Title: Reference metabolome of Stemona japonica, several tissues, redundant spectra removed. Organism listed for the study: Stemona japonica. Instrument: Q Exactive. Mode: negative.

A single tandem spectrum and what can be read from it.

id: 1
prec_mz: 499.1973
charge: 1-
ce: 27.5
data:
  121.030: 15  # C7H5O2-
  177.019: 14  # C9H5O4-
  192.043: 28  # C10H8O4-•
  207.066: 60  # C11H11O4-
  257.046: 16  # C14H9O5-
  273.077: 13  # C15H13O5-
  273.113: 28  # C16H17O4-
  283.097: 24  # C17H15O4-
  301.144: 18  # C18H21O4-
  407.113: 12
  409.129: 30  # C23H21O7- (loss of C4H10O2)
  437.160: 46  # C25H25O7- (loss of C2H6O2)
  439.176: 100  # C25H27O7- (loss of C2H4O2)
  481.187: 93  # C27H29O8- (loss of H2O)
Result: The ion is C27H31O9-. (p = 0.90)
